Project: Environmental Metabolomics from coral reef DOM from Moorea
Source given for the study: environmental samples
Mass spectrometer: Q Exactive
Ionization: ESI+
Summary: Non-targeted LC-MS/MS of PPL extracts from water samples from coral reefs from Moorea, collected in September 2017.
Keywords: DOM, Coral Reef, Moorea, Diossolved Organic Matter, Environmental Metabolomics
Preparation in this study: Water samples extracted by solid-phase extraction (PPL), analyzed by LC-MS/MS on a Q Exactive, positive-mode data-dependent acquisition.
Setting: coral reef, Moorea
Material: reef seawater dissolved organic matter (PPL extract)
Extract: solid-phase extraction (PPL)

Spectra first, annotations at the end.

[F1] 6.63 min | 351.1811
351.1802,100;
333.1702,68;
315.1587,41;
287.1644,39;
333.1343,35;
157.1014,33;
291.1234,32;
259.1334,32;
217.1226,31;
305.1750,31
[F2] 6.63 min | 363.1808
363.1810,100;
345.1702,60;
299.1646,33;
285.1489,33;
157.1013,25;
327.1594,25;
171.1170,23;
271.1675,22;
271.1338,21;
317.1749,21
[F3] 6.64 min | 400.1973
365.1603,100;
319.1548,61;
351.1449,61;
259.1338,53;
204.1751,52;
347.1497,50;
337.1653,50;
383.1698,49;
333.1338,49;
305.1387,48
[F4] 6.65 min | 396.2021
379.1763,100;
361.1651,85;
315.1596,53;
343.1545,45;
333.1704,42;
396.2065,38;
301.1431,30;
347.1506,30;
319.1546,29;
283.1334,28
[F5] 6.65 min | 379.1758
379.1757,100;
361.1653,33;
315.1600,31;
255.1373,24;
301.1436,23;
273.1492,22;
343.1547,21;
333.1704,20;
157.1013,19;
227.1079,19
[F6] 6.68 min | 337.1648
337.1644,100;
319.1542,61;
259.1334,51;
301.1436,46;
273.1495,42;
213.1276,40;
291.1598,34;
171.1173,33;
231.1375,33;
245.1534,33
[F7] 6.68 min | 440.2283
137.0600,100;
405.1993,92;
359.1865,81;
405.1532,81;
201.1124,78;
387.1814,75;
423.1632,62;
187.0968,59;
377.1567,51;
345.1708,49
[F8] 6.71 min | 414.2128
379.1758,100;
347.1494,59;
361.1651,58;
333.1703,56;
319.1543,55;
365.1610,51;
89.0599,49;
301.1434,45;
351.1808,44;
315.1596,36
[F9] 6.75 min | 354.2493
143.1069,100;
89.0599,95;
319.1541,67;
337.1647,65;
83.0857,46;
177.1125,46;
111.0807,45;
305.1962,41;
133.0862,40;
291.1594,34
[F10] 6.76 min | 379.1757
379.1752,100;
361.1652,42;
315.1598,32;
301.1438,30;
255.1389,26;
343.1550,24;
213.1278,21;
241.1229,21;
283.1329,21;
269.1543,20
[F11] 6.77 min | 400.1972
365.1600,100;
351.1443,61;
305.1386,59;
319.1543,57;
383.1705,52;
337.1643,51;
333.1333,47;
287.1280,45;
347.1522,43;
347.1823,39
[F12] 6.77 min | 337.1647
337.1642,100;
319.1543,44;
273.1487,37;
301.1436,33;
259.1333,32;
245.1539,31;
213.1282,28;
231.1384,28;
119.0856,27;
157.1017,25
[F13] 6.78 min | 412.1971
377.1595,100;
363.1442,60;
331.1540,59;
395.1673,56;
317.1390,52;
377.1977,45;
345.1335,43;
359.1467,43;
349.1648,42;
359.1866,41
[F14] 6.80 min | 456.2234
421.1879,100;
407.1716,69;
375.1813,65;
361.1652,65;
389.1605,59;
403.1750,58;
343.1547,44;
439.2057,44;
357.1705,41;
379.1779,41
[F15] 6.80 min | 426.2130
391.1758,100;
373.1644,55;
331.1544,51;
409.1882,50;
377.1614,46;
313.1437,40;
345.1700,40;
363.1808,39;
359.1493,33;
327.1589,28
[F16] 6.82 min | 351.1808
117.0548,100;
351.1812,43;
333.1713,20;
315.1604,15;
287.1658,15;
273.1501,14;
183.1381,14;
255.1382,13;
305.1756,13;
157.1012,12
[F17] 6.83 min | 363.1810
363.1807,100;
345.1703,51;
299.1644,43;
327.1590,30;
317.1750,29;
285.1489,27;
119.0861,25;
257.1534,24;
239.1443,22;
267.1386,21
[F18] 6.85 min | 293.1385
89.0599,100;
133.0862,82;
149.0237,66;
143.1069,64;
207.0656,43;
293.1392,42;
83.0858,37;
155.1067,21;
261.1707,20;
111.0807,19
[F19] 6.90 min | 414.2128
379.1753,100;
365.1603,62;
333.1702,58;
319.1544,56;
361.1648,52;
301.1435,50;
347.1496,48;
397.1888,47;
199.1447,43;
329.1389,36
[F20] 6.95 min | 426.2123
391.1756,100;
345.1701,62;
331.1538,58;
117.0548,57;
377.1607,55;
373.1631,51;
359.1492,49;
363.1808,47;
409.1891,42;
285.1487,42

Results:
F1 (351.1811): The ion is C19H27O6+. Estimated probability 0.99.
Annotated peaks: 157.1014 C12H13+; 217.1226 C14H17O2+; 259.1334 C16H19O3+ (loss of C3H8O3); 287.1644 C18H23O3+ (loss of CH2O2 + H2O); 291.1234 C16H19O5+ (loss of C3H8O); 305.1750 C18H25O4+ (loss of CH2O2); 315.1587 C19H23O4+ (loss of 2 H2O); 333.1702 C19H25O5+ (loss of H2O); 351.1802 precursor
F2 (363.1808): The ion is C20H27O6+.
Annotated peaks: 157.1013 C12H13+; 171.1170 C13H15+; 271.1338 C17H19O3+ (loss of C3H8O3); 285.1489 C18H21O3+ (loss of C2H6O3); 299.1646 C19H23O3+ (loss of CH2O2 + H2O); 317.1749 C19H25O4+ (loss of CH2O2); 327.1594 C20H23O4+ (loss of 2 H2O); 345.1702 C20H25O5+ (loss of H2O); 363.1810 precursor
F3 (400.1973): The ion is C19H30NO8+. Estimated probability 1.00.
Annotated peaks: 204.1751 C14H22N+; 259.1338 C16H19O3+; 305.1387 C17H21O5+ (loss of C2H9NO3); 319.1548 C18H23O5+ (loss of CH7NO3); 333.1338 C18H21O6+ (loss of CH9NO2); 337.1653 C18H25O6+ (loss of CH5NO2); 347.1497 C19H23O6+ (loss of 2 H2O + NH3); 351.1449 C18H23O7+ (loss of CH7NO); 365.1603 C19H25O7+ (loss of H2O + NH3); 383.1698 C19H27O8+ (loss of NH3)
F4 (396.2021): Likely formula C20H26O7 ([M+NH4]+, ion C20H30NO7+).
Annotated peaks: 283.1334 C18H19O3+; 301.1431 C18H21O4+ (loss of C2H9NO3); 315.1596 C19H23O4+ (loss of CH7NO3); 319.1546 C18H23O5+ (loss of C2H7NO2); 333.1704 C19H25O5+ (loss of CH5NO2); 343.1545 C20H23O5+ (loss of 2 H2O + NH3); 347.1506 C19H23O6+ (loss of CH7NO); 361.1651 C20H25O6+ (loss of H2O + NH3); 379.1763 C20H27O7+ (loss of NH3); 396.2065 precursor
F5 (379.1758): The ion is C20H27O7+.
Annotated peaks: 157.1013 C12H13+; 227.1079 C15H15O2+; 255.1373 C17H19O2+; 273.1492 C17H21O3+; 301.1436 C18H21O4+ (loss of C2H6O3); 315.1600 C19H23O4+ (loss of CH2O2 + H2O); 333.1704 C19H25O5+ (loss of CH2O2); 343.1547 C20H23O5+ (loss of 2 H2O); 361.1653 C20H25O6+ (loss of H2O); 379.1757 precursor
F6 (337.1648): The ion is C18H25O6+. Estimated probability 1.00.
Annotated peaks: 171.1173 C13H15+; 213.1276 C15H17O+; 231.1375 C15H19O2+; 245.1534 C16H21O2+ (loss of C2H4O4); 259.1334 C16H19O3+ (loss of C2H6O3); 273.1495 C17H21O3+ (loss of CH2O2 + H2O); 291.1598 C17H23O4+ (loss of CH2O2); 301.1436 C18H21O4+ (loss of 2 H2O); 319.1542 C18H23O5+ (loss of H2O); 337.1644 precursor
F7 (440.2283): Likely formula C22H30O8 ([M+NH4]+, ion C22H34NO8+). Estimated probability 0.96.
Annotated peaks: 137.0600 C8H9O2+; 187.0968 C9H15O4+; 201.1124 C10H17O4+; 345.1708 C20H25O5+ (loss of C2H9NO3); 359.1865 C21H27O5+ (loss of CH7NO3); 387.1814 C22H27O6+ (loss of 2 H2O + NH3)
F8 (414.2128): Likely formula C20H28O8 ([M+NH4]+, ion C20H32NO8+). Estimated probability 0.95.
Annotated peaks: 89.0599 C4H9O2+; 301.1434 C18H21O4+; 315.1596 C19H23O4+ (loss of CH9NO4); 319.1543 C18H23O5+ (loss of C2H9NO3); 333.1703 C19H25O5+ (loss of CH7NO3); 347.1494 C19H23O6+ (loss of CH9NO2); 351.1808 C19H27O6+ (loss of CH5NO2); 361.1651 C20H25O6+ (loss of 2 H2O + NH3); 365.1610 C19H25O7+ (loss of CH7NO); 379.1758 C20H27O7+ (loss of H2O + NH3)
F9 (354.2493): Likely formula C16H32O7 ([M+NH4]+, ion C16H36NO7+).
Annotated peaks: 83.0857 C6H11+; 89.0599 C4H9O2+; 111.0807 C7H11O+; 133.0862 C6H13O3+; 143.1069 C8H15O2+; 177.1125 C8H17O4+; 305.1962 C15H29O6+ (loss of CH7NO)
F10 (379.1757): The ion is C20H27O7+. Estimated probability 1.00.
Annotated peaks: 213.1278 C15H17O+; 241.1229 C16H17O2+; 255.1389 C17H19O2+; 269.1543 C18H21O2+; 283.1329 C18H19O3+ (loss of C2H8O4); 301.1438 C18H21O4+ (loss of C2H6O3); 315.1598 C19H23O4+ (loss of CH2O2 + H2O); 343.1550 C20H23O5+ (loss of 2 H2O); 361.1652 C20H25O6+ (loss of H2O); 379.1752 precursor
F11 (400.1972): Likely formula C19H26O8 ([M+NH4]+, ion C19H30NO8+). Estimated probability 0.95.
Annotated peaks: 287.1280 C17H19O4+; 305.1386 C17H21O5+ (loss of C2H9NO3); 319.1543 C18H23O5+ (loss of CH7NO3); 333.1333 C18H21O6+ (loss of CH9NO2); 337.1643 C18H25O6+ (loss of CH5NO2); 351.1443 C18H23O7+ (loss of CH7NO); 365.1600 C19H25O7+ (loss of H2O + NH3); 383.1705 C19H27O8+ (loss of NH3)
F12 (337.1647): The ion is C18H25O6+. Estimated probability 1.00.
Annotated peaks: 119.0856 C9H11+; 157.1017 C12H13+; 213.1282 C15H17O+; 231.1384 C15H19O2+; 245.1539 C16H21O2+ (loss of C2H4O4); 259.1333 C16H19O3+ (loss of C2H6O3); 273.1487 C17H21O3+ (loss of CH2O2 + H2O); 301.1436 C18H21O4+ (loss of 2 H2O); 319.1543 C18H23O5+ (loss of H2O); 337.1642 precursor
F13 (412.1971): Likely formula C20H26O8 ([M+NH4]+, ion C20H30NO8+). Estimated probability 0.97.
Annotated peaks: 317.1390 C18H21O5+ (loss of C2H9NO3); 331.1540 C19H23O5+ (loss of CH7NO3); 345.1335 C19H21O6+ (loss of CH9NO2); 349.1648 C19H25O6+ (loss of CH5NO2); 363.1442 C19H23O7+ (loss of CH7NO); 377.1595 C20H25O7+ (loss of H2O + NH3)
F14 (456.2234): Likely formula C22H30O9 ([M+NH4]+, ion C22H34NO9+). Estimated probability 0.95.
Annotated peaks: 343.1547 C20H23O5+; 357.1705 C21H25O5+ (loss of CH9NO4); 361.1652 C20H25O6+ (loss of C2H9NO3); 375.1813 C21H27O6+ (loss of CH7NO3); 389.1605 C21H25O7+ (loss of CH9NO2); 403.1750 C22H27O7+ (loss of 2 H2O + NH3); 407.1716 C21H27O8+ (loss of CH7NO); 421.1879 C22H29O8+ (loss of H2O + NH3)
F15 (426.2130): Likely formula C21H28O8 ([M+NH4]+, ion C21H32NO8+). Estimated probability 0.95.
Annotated peaks: 313.1437 C19H21O4+; 327.1589 C20H23O4+ (loss of CH9NO4); 331.1544 C19H23O5+ (loss of C2H9NO3); 345.1700 C20H25O5+ (loss of CH7NO3); 359.1493 C20H23O6+ (loss of CH9NO2); 363.1808 C20H27O6+ (loss of CH5NO2); 373.1644 C21H25O6+ (loss of 2 H2O + NH3); 377.1614 C20H25O7+ (loss of CH7NO); 391.1758 C21H27O7+ (loss of H2O + NH3)
F16 (351.1808): The ion is C19H27O6+. Estimated probability 0.95.
Annotated peaks: 117.0548 C5H9O3+; 157.1012 C12H13+; 183.1381 C11H19O2+; 255.1382 C17H19O2+ (loss of C2H8O4); 287.1658 C18H23O3+ (loss of CH2O2 + H2O); 305.1756 C18H25O4+ (loss of CH2O2); 315.1604 C19H23O4+ (loss of 2 H2O); 333.1713 C19H25O5+ (loss of H2O); 351.1812 precursor
F17 (363.1810): The ion is C20H27O6+. Estimated probability 1.00.
Annotated peaks: 119.0861 C9H11+; 239.1443 C17H19O+; 257.1534 C17H21O2+; 267.1386 C18H19O2+ (loss of C2H8O4); 285.1489 C18H21O3+ (loss of C2H6O3); 299.1644 C19H23O3+ (loss of CH2O2 + H2O); 317.1750 C19H25O4+ (loss of CH2O2); 327.1590 C20H23O4+ (loss of 2 H2O); 345.1703 C20H25O5+ (loss of H2O); 363.1807 precursor
F18 (293.1385): Best ion formula, uncertain: C16H21O5+.
Annotated peaks: 83.0858 C6H11+; 89.0599 C4H9O2+; 111.0807 C7H11O+; 133.0862 C6H13O3+; 143.1069 C8H15O2+; 149.0237 C8H5O3+; 155.1067 C9H15O2+; 207.0656 C11H11O4+ (loss of C5H10O); 293.1392 precursor
F19 (414.2128): Likely formula C20H28O8 ([M+NH4]+, ion C20H32NO8+). Estimated probability 0.95.
Annotated peaks: 301.1435 C18H21O4+; 319.1544 C18H23O5+ (loss of C2H9NO3); 329.1389 C19H21O5+ (loss of CH11NO3); 333.1702 C19H25O5+ (loss of CH7NO3); 347.1496 C19H23O6+ (loss of CH9NO2); 361.1648 C20H25O6+ (loss of 2 H2O + NH3); 365.1603 C19H25O7+ (loss of CH7NO); 379.1753 C20H27O7+ (loss of H2O + NH3)
F20 (426.2123): Likely formula C21H28O8 ([M+NH4]+, ion C21H32NO8+).
Annotated peaks: 117.0548 C5H9O3+; 285.1487 C18H21O3+; 331.1538 C19H23O5+ (loss of C2H9NO3); 345.1701 C20H25O5+ (loss of CH7NO3); 359.1492 C20H23O6+ (loss of CH9NO2); 363.1808 C20H27O6+ (loss of CH5NO2); 377.1607 C20H25O7+ (loss of CH7NO); 391.1756 C21H27O7+ (loss of H2O + NH3)
